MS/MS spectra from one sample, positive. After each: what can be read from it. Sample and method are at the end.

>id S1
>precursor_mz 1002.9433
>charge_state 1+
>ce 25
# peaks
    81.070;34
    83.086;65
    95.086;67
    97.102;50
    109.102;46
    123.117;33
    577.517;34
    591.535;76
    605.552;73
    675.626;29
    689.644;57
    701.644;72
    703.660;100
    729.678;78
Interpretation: [M+NH4]+ of TG 61:2, C64H120O6 (rule-based lipid annotation). Only the total of carbons and double bonds is known. Retention 17.6 min.
Assigned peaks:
- 729.678 = C48H89O4+
- 605.552 = C39H73O4+
- 123.117 = C9H15+
- 109.102 = C8H13+
- 97.102 = C7H13+
- 95.086 = C7H11+
- 83.086 = C6H11+
- 81.070 = C6H9+

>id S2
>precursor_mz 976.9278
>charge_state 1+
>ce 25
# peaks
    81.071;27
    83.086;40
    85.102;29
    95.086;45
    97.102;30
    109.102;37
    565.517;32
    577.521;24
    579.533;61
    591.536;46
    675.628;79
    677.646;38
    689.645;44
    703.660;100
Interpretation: [M+NH4]+ of TG 59:1, C62H118O6 (rule-based lipid annotation). Retention 17.6 min.
Assigned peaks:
- 677.646 = C44H85O4+
- 591.536 = C38H71O4+
- 577.521 = C37H69O4+
- 109.102 = C8H13+
- 97.102 = C7H13+
- 95.086 = C7H11+
- 85.102 = C6H13+
- 83.086 = C6H11+
- 81.071 = C6H9+

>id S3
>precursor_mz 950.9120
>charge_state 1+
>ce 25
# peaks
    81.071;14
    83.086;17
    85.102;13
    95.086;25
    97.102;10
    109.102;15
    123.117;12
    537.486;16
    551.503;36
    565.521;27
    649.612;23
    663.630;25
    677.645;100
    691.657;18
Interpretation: [M+NH4]+ of TG 57:0, C60H116O6 (rule-based lipid annotation). Retention 17.6 min.
Assigned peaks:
- 663.630 = C43H83O4+
- 565.521 = C36H69O4+
- 123.117 = C9H15+
- 109.102 = C8H13+
- 97.102 = C7H13+
- 95.086 = C7H11+
- 85.102 = C6H13+
- 83.086 = C6H11+
- 81.071 = C6H9+

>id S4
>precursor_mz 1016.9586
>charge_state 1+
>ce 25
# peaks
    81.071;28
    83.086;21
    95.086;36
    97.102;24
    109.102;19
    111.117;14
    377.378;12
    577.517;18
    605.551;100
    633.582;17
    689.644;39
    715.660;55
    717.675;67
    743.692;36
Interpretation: [M+NH4]+ of TG 62:2, C65H122O6 (rule-based lipid annotation). Retention 17.6 min.
Assigned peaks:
- 111.117 = C8H15+
- 109.102 = C8H13+
- 97.102 = C7H13+
- 95.086 = C7H11+
- 83.086 = C6H11+
- 81.071 = C6H9+

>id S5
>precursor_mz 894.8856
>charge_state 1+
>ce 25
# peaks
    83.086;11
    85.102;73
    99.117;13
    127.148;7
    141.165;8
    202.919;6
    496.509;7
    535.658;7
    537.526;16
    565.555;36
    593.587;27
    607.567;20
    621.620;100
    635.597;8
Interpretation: Tentative composition C57H116NO5+. Retention 17.6 min.
Assigned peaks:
- 621.620 = C41H81O3+
- 537.526 = C35H69O3+
- 141.165 = C10H21+
- 127.148 = C9H19+
- 99.117 = C7H15+
- 85.102 = C6H13+
- 83.086 = C6H11+

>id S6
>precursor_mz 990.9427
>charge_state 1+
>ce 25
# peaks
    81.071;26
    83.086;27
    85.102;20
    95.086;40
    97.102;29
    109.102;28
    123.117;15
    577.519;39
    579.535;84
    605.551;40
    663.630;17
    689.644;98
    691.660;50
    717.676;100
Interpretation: triacylglycerol; TG 60:1; C63H120O6; [M+NH4]+. Sum composition; the individual chains are not resolved. Retention 17.7 min.
Assigned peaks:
- 663.630 = C43H83O4+
- 123.117 = C9H15+
- 109.102 = C8H13+
- 97.102 = C7H13+
- 95.086 = C7H11+
- 85.102 = C6H13+
- 83.086 = C6H11+
- 81.071 = C6H9+

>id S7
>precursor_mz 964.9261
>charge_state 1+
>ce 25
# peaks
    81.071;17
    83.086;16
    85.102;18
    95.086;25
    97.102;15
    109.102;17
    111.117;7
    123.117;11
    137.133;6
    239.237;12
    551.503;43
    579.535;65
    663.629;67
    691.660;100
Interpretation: Lipid: TG 58:0 (C61H118O6, [M+NH4]+). Sum composition; the individual chains are not resolved. Retention 17.7 min.
Assigned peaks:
- 137.133 = C10H17+
- 123.117 = C9H15+
- 111.117 = C8H15+
- 109.102 = C8H13+
- 97.102 = C7H13+
- 95.086 = C7H11+
- 85.102 = C6H13+
- 83.086 = C6H11+
- 81.071 = C6H9+

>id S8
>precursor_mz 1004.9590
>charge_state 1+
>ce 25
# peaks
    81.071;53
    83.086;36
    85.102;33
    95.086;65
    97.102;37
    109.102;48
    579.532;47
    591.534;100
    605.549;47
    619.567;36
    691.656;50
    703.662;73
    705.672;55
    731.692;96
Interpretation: triacylglycerol; TG 61:1; C64H122O6; [M+NH4]+. Only the total of carbons and double bonds is known. Retention 17.7 min.
Assigned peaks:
- 703.662 = C46H87O4+
- 619.567 = C40H75O4+
- 109.102 = C8H13+
- 97.102 = C7H13+
- 95.086 = C7H11+
- 85.102 = C6H13+
- 83.086 = C6H11+
- 81.071 = C6H9+

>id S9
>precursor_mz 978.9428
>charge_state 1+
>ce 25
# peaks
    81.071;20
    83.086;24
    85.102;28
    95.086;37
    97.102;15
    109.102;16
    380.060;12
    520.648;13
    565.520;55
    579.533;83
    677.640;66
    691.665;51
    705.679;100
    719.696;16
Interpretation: Level 3: TG 59:0 | C62H120O6 | [M+NH4]+. Retention 17.8 min.
Assigned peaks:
- 719.696 = C47H91O4+
- 705.679 = C46H89O4+
- 691.665 = C45H87O4+
- 565.520 = C36H69O4+
- 109.102 = C8H13+
- 97.102 = C7H13+
- 95.086 = C7H11+
- 85.102 = C6H13+
- 83.086 = C6H11+
- 81.071 = C6H9+

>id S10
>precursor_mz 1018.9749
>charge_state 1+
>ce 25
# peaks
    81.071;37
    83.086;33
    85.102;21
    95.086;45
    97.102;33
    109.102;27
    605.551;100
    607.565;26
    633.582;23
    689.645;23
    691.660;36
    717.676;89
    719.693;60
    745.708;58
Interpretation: Lipid: TG 62:1 (C65H124O6, [M+NH4]+). Sum composition; the individual chains are not resolved. Retention 17.8 min.
Assigned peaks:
- 719.693 = C47H91O4+
- 109.102 = C8H13+
- 97.102 = C7H13+
- 95.086 = C7H11+
- 85.102 = C6H13+
- 83.086 = C6H11+
- 81.071 = C6H9+

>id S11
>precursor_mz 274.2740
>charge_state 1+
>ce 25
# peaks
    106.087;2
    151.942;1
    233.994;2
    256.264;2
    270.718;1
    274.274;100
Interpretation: The ion is C16H36NO2+. (p = 0.97). Retention 18.7 min.
Candidates, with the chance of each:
- Palmitic acid, CCCCCCCCCCCCCCCC(=O)O as [M+NH4]+ 0.30
- Lauryldiethanolamine, CCCCCCCCCCCCN(CCO)CCO as [M+H]+ 0.10
- other 0.60
Assigned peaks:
- 274.274 = precursor
- 256.264 = C16H34NO+ loss of H2O
- 106.087 = C4H12NO2+

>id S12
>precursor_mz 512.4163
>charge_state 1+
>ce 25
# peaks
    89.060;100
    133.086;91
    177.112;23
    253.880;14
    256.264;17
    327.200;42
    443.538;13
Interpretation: Ion C26H58NO8+, likely [M+NH4]+ of C26H54O8; structure open. (p = 0.95). Retention 19.2 min.
Candidates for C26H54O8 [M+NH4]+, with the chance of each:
- Dodecylheptaglycol, CCCCCCCCCCCCOCCOCCOCCOCCOCCOCCOCCO 0.30
- CCCCCCCCCCC(C)OCCOCCOCCOCCOCCOCCOCCO (in silico) 0.05
- other 0.65
Assigned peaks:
- 256.264 = C16H34NO+
- 133.086 = C6H13O3+
- 89.060 = C4H9O2+

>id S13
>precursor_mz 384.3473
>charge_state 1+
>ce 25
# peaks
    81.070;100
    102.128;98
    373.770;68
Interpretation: The ion is C23H46NO3+. (p = 0.92). Retention 19.5 min.
Assigned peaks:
- 102.128 = C6H16N+
- 81.070 = C6H9+

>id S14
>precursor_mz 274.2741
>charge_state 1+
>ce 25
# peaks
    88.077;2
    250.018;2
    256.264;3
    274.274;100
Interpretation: The ion is C16H36NO2+. (p = 1.00). Retention 19.8 min.
Candidates, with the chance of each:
- Palmitic acid, CCCCCCCCCCCCCCCC(=O)O as [M+NH4]+ 0.30
- Lauryldiethanolamine, CCCCCCCCCCCCN(CCO)CCO as [M+H]+ 0.10
- other 0.60
Assigned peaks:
- 274.274 = precursor
- 256.264 = C16H34NO+ loss of H2O
- 88.077 = C4H10NO+

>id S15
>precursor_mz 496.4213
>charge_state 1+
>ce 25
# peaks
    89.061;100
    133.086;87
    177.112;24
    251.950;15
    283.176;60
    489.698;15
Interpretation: Ion C26H58NO7+, likely [M+NH4]+ of C26H54O7; structure open. Likely class: Organooxygen compounds. (p = 0.91). Retention 19.8 min.
Candidates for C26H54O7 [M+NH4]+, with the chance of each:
- 3,6,9,12,15,18-Hexaoxadotriacontan-1-ol, CCCCCCCCCCCCCCOCCOCCOCCOCCOCCOCCO 0.30
- CCCCCCCCCCCCC(C)OCCOCCOCCOCCOCCOCCO (in silico) 0.07
- other 0.63
Assigned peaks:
- 283.176 = C12H27O7+

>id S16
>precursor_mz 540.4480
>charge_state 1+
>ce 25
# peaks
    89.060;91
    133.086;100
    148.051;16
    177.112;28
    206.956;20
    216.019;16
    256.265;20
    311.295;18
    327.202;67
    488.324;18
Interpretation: The ion is C28H62NO8+. (p = 0.98). Retention 20.1 min.
Assigned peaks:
- 327.202 = C14H31O8+
- 256.265 = C16H34NO+

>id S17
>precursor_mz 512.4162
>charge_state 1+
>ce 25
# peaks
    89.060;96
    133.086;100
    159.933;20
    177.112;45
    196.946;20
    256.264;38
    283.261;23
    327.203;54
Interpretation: Ion C26H58NO8+, likely [M+NH4]+ of C26H54O8; structure open. (p = 0.93). Retention 20.3 min.
Candidates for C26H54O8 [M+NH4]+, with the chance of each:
- Dodecylheptaglycol, CCCCCCCCCCCCOCCOCCOCCOCCOCCOCCOCCO 0.30
- CCCCCCCCCCC(C)OCCOCCOCCOCCOCCOCCOCCO (in silico) 0.05
- other 0.65
Assigned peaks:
- 327.203 = C14H31O8+
- 177.112 = C8H17O4+
- 133.086 = C6H13O3+
- 89.060 = C4H9O2+

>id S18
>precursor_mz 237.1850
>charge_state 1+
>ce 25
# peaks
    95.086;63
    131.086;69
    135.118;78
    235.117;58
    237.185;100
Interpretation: The ion is C15H25O2+. (p = 0.98). Retention 22.0 min.
Candidates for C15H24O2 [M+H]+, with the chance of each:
- C=C(C)C1CC=C(C)C(OC(=O)CC(C)C)C1 0.15
- 4-(1-adamantyl)-2-methylbutanoic acid, CC(CCC12CC3CC(CC(C3)C1)C2)C(=O)O 0.03
- other 0.82
Assigned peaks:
- 237.185 = precursor
- 135.118 = C10H15+
- 95.086 = C7H11+

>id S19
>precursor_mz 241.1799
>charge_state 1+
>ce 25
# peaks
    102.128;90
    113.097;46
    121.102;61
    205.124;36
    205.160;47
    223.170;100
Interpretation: The ion is C14H25O3+. (p = 0.99). Retention 22.7 min.
Assigned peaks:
- 223.170 = C14H23O2+ loss of H2O
- 205.160 = C14H21O+ loss of 2 H2O
- 121.102 = C9H13+
- 113.097 = C7H13O+

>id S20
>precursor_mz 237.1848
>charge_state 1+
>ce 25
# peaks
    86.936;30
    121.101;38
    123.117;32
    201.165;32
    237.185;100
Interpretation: The ion is C15H25O2+. (p = 0.99). Retention 23.4 min.
Assigned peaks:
- 237.185 = precursor
- 201.165 = C15H21+ loss of 2 H2O
- 123.117 = C9H15+
- 121.101 = C9H13+

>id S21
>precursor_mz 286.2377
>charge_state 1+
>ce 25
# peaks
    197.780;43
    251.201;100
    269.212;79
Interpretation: The ion is C16H32NO3+. (p = 0.97). Retention 23.7 min.
Assigned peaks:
- 269.212 = C16H29O3+ loss of NH3
- 251.201 = C16H27O2+ loss of H2O + NH3

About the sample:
Species: Homo sapiens
Instrument: Thermo Q Exactive Orbitrap
Sample metadata: blank injection
Material: renal cancer cells
Strain: RCC4
Extract: methanol-chloroform lipid extraction
Method: positive ion mode
Genotype: control shRNA (shNC)
Medium: DMEM with 10% fetal bovine serum
Title: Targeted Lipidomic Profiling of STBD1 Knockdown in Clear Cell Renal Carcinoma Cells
